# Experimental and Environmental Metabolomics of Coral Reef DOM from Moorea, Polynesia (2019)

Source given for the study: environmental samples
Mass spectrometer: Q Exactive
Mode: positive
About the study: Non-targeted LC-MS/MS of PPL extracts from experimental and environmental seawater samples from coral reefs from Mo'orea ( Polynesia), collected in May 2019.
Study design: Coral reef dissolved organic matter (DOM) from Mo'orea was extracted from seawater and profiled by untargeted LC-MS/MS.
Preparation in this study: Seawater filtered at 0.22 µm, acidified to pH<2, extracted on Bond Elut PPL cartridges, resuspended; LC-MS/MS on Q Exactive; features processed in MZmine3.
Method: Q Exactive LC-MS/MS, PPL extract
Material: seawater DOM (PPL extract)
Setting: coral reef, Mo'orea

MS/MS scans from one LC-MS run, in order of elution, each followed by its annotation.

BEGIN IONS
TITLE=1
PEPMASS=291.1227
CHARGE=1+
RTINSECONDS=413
105.070 16 C8H9+
107.086 20 C8H11+
119.086 19 C9H11+
131.086 16 C10H11+
138.128 47
139.131 46
143.086 17 C11H11+
145.101 28 C11H13+
149.023 100 C8H5O3+
157.101 25 C12H13+
159.117 26 C12H15+
161.096 17 C11H13O+
171.117 25 C13H15+
185.096 18 C13H13O+
185.132 21 C14H17+
199.112 17 C14H15O+ (loss of C2H4O4)
213.127 21 C15H17O+ (loss of CH2O4)
227.143 23
231.102 22 C14H15O3+ (loss of C2H4O2)
231.138 30
235.060 88 C12H11O5+ (loss of C4H8)
245.115 17
245.154 31
255.138 18
273.114 18
273.149 40
273.185 22
291.123 85 precursor
END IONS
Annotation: Composition C16H19O5+; not identified further. Confidence 0.99.

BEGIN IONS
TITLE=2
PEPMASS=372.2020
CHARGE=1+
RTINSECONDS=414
133.101 10 C10H13+
149.024 100 C8H5O3+
191.107 10 C12H15O2+
205.086 10
231.138 15 C15H19O2+
245.118 10 C15H17O3+
245.154 14 C16H21O2+
249.149 13 C15H21O3+
259.134 20 C16H19O3+
263.127 10
273.149 15 C17H21O3+ (loss of CH9NO4)
277.108 10 C15H17O5+ (loss of C3H13NO2)
277.144 15 C16H21O4+ (loss of C2H9NO3)
291.123 19 C16H19O5+ (loss of C2H11NO2)
291.159 26 C17H23O4+ (loss of CH7NO3)
295.155 17 C16H23O5+ (loss of C2H7NO2)
301.144 10 C18H21O4+ (loss of H9NO3)
305.139 20 C17H21O5+ (loss of CH9NO2)
309.134 15 C16H21O6+ (loss of C2H9NO)
309.170 26 C17H25O5+ (loss of CH5NO2)
319.154 28 C18H23O5+ (loss of 2 H2O + NH3)
319.191 12
323.113 11
323.150 17 C17H23O6+ (loss of CH7NO)
337.128 15
337.165 50 C18H25O6+ (loss of H2O + NH3)
355.138 11
355.175 22 C18H27O7+ (loss of NH3)
END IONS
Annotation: C18H30NO7+; most likely C18H26O7 as [M+NH4]+. No structure assigned. Confidence 0.97.

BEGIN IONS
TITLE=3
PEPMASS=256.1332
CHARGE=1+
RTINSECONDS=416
91.054 27 C7H7+ benzyl/tropylium
95.049 5 C6H7O+
105.034 100 C7H5O+ benzoyl
117.070 59 C9H9+
122.060 4 C7H8NO+ (piece *NC(=O)c1ccccc1)
134.096 25 C9H12N+
238.123 16 C16H16NO+ (loss of H2O)
239.107 5 C16H15O2+ (loss of NH3)
239.128 5
256.134 20 precursor
END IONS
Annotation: [M+H]+ of N-Benzoyl-L-phenylalaninol (C16H17NO2); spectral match. O=C(NC(CO)Cc1ccccc1)c1ccccc1

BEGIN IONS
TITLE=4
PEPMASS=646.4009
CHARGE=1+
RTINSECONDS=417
81.070 9 C6H9+
87.044 26 C4H7O2+
89.060 43 C4H9O2+
99.044 100 C5H7O2+
99.080 13 C6H11O+
117.055 7 C5H9O3+
133.086 35 C6H13O3+
143.107 10 C8H15O2+
177.113 5 C8H17O4+
187.133 3
END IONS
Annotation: C29H60NO14+; most likely C29H56O14 as [M+NH4]+. No structure assigned. Confidence 0.99.
Possible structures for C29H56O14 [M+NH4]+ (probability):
  C#CCOCCOCCOCCOCCOCCOCCOCCOCCOCCOCCOCCOCCOCCO 0.21
  something else 0.79

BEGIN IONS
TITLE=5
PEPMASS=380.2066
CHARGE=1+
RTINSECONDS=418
103.075 24 C5H11O2+
104.079 9
119.086 9 C9H11+
145.101 9 C11H13+
159.117 9 C12H15+
171.117 9 C13H15+
187.112 9 C13H15O+
239.143 10 C17H19O+
243.138 10 C16H19O2+
253.159 9 C18H21O+
257.153 17 C17H21O2+
267.138 10 C18H19O2+
271.134 9 C17H19O3+
271.170 17 C18H23O2+
281.154 16 C19H21O2+ (loss of CH9NO4)
285.149 18 C18H21O3+ (loss of C2H9NO3)
299.164 45 C19H23O3+ (loss of CH7NO3)
303.160 15 C18H23O4+ (loss of C2H7NO2)
317.139 16 C18H21O5+ (loss of C2H9NO)
317.175 39 C19H25O4+ (loss of CH5NO2)
327.123 10
327.159 43 C20H23O4+ (loss of 2 H2O + NH3)
327.197 12
345.133 16
345.170 100 C20H25O5+ (loss of H2O + NH3)
363.143 25
363.181 96 C20H27O6+ (loss of NH3)
380.208 27 precursor
END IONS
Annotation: C20H30NO6+; most likely C20H26O6 as [M+NH4]+. No structure assigned. Confidence 0.98.

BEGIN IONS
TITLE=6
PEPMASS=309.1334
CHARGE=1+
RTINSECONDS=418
93.070 6 C7H9+
95.086 6 C7H11+
107.086 7 C8H11+
109.065 6 C7H9O+
119.086 7 C9H11+
121.101 6 C9H13+
133.101 6 C10H13+
145.101 8 C11H13+
149.023 100 C8H5O3+
157.101 7 C12H13+
159.117 8 C12H15+
161.096 7 C11H13O+
171.117 8 C13H15+
175.112 7 C12H15O+
185.132 6 C14H17+
203.107 7 C13H15O2+
217.123 8 C14H17O2+ (loss of C2H4O4)
231.102 8 C14H15O3+ (loss of C2H6O3)
231.138 11 C15H19O2+ (loss of CH2O4)
235.060 9 C12H11O5+ (loss of C4H10O)
245.154 11
249.148 8
273.149 9
277.144 8
291.123 13 C16H19O5+ (loss of H2O)
291.159 14
291.195 6
309.132 7 precursor
END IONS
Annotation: C16H21O6+; most likely C16H20O6 as [M+H]+. No structure assigned. Confidence 0.83.
Possible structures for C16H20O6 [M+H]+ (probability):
  Mono-(2-ethyl-5-carboxypentyl) phthalate, CCC(CCCC(=O)O)COC(=O)c1ccccc1C(=O)O 0.13
  CCCCOC(=O)c1ccccc1C(=O)OCCCC(=O)O (in silico) 0.07
  something else 0.80

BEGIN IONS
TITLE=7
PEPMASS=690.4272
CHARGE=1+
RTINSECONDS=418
81.070 10 C6H9+
87.044 18 C4H7O2+
89.060 98 C4H9O2+
99.044 100 C5H7O2+
99.080 19 C6H11O+
131.070 5 C6H11O3+
133.086 63 C6H13O3+
143.107 6 C8H15O2+
177.112 16 C8H17O4+
215.128 3
347.207 3
391.234 3
435.260 3
END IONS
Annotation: C31H64NO15+; most likely C31H60O15 as [M+NH4]+. No structure assigned. Confidence 0.99.
Possible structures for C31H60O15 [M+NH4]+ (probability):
  C#CCOCCOCCOCCOCCOCCOCCOCCOCCOCCOCCOCCOCCOCCOCCO 0.19
  C=CC(=O)OCCOCCOCCOCCOCCOCCOCCOCCOCCOCCOCCOCCOCCOCC 0.06
  something else 0.75

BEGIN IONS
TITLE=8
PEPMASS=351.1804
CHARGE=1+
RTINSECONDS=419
107.085 56 C8H11+
119.086 41 C9H11+
133.101 42 C10H13+
145.101 52 C11H13+
157.101 50 C12H13+
159.117 43 C12H15+
171.117 51 C13H15+
173.096 36 C12H13O+
185.132 46 C14H17+
203.107 38 C13H15O2+
213.128 43 C15H17O+
217.122 39 C14H17O2+
227.107 39
227.143 51 C16H19O+
231.138 37 C15H19O2+
245.154 50 C16H21O2+
255.138 38 C17H19O2+ (loss of C2H8O4)
259.133 40 C16H19O3+ (loss of C3H8O3)
269.154 49 C18H21O2+ (loss of CH6O4)
273.149 45 C17H21O3+ (loss of C2H6O3)
287.164 72 C18H23O3+ (loss of CH2O2 + H2O)
305.175 46 C18H25O4+ (loss of CH2O2)
315.159 77 C19H23O4+ (loss of 2 H2O)
315.196 45
333.170 96 C19H25O5+ (loss of H2O)
333.206 41
334.171 39
351.180 100 precursor
END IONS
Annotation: Composition C19H27O6+; not identified further. Confidence 1.00.

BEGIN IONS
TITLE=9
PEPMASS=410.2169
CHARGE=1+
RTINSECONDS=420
171.117 19 C13H15+
215.107 18 C14H15O2+
241.122 18
255.138 21
269.154 26 C18H21O2+
283.133 20 C18H19O3+
283.170 24 C19H23O2+
297.149 25 C19H21O3+
301.144 20 C18H21O4+
301.181 17 C19H25O3+
311.165 29 C20H23O3+ (loss of CH9NO4)
315.123 23 C18H19O5+ (loss of C3H13NO2)
315.160 26 C19H23O4+ (loss of C2H9NO3)
329.138 24 C19H21O5+ (loss of C2H11NO2)
329.175 58 C20H25O4+ (loss of CH7NO3)
333.170 26 C19H25O5+ (loss of C2H7NO2)
343.155 21 C20H23O5+ (loss of CH9NO2)
347.149 33 C19H23O6+ (loss of C2H9NO)
347.186 41 C20H27O5+ (loss of CH5NO2)
357.132 19
357.170 62 C21H25O5+ (loss of 2 H2O + NH3)
357.208 18
361.166 24 C20H25O6+ (loss of CH7NO)
375.142 46
375.181 100 C21H27O6+ (loss of H2O + NH3)
393.153 51
393.192 67
410.222 21 precursor
END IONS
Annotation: C21H32NO7+; most likely C21H28O7 as [M+NH4]+. No structure assigned. Confidence 0.98.

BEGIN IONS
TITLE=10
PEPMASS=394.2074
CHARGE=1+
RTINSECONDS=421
83.049 100 C5H7O+
87.044 86 C4H7O2+
101.060 71 C5H9O2+
105.055 19 C4H9O3+
135.081 5 C9H11O+
155.070 50 C8H11O3+
169.086 32 C9H13O3+
173.081 33 C8H13O4+
187.097 25 C9H15O4+
191.091 18 C8H15O5+
205.107 11 C9H17O5+
255.120 5
259.116 5
273.132 16
285.149 4
291.143 7 C13H23O7+
299.165 4
313.144 5
313.181 7
317.140 4
331.155 9
331.191 6
341.139 5
341.176 7
359.150 12
359.186 13
377.160 15
377.198 9
END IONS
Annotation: C17H32NO9+; most likely C17H28O9 as [M+NH4]+. No structure assigned. Confidence 0.99.
Possible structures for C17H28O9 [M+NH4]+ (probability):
  CCC(O)CC(=O)OC(C)CC(=O)OC(C)CC(=O)OC(C)CC(=O)O (in silico) 0.09
  COC(=O)CC(C)OC(=O)CC(C)OC(=O)CC(C)OC(=O)CC(C)O (in silico) 0.03
  something else 0.88

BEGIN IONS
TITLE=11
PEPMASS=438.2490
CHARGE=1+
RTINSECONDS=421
107.049 4 C7H7O+
135.081 71 C9H11O+
173.096 6 C12H13O+
209.117 100 C12H17O3+
253.143 30 C14H21O4+
297.148 3
329.175 4
339.159 3
343.154 4
357.169 7 C21H25O5+ (loss of C2H11NO2)
357.207 3
371.149 3
375.181 6 C21H27O6+ (loss of C2H9NO)
385.164 5
385.202 4 C23H29O5+ (loss of 2 H2O + NH3)
403.174 13
403.214 4
421.188 8
END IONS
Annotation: C23H36NO7+; most likely C23H32O7 as [M+NH4]+. No structure assigned. Confidence 0.99.
Possible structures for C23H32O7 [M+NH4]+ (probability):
  CC(C)(c1ccc(OCC(O)CO)cc1)c1ccc(OCC(O)COCCO)cc1 (in silico) 0.17
  something else 0.83

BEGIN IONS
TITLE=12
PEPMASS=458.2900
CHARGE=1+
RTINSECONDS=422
93.070 7 C7H9+
95.086 18 C7H11+
105.070 8 C8H9+
107.086 8 C8H11+
119.086 10 C9H11+
131.086 6 C10H11+
133.101 7 C10H13+
143.086 8 C11H11+
145.101 20 C11H13+
157.101 16 C12H13+
159.081 6 C11H11O+
159.117 10 C12H15+
161.096 13 C11H13O+
173.096 11 C12H13O+
175.112 6 C12H15O+
178.159 7 C12H20N+
183.117 10 C14H15+
209.133 6 C16H17+
223.148 8 C17H19+
241.159 8 C17H21O+
251.143 18 C18H19O+
269.154 25 C18H21O2+
279.139 8
287.164 8 C18H23O3+
297.149 28 C19H21O3+
315.159 31 C19H23O4+
333.170 17 C19H25O5+
458.290 100 precursor
END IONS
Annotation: Composition C27H40NO5+; not identified further. Confidence 0.97.
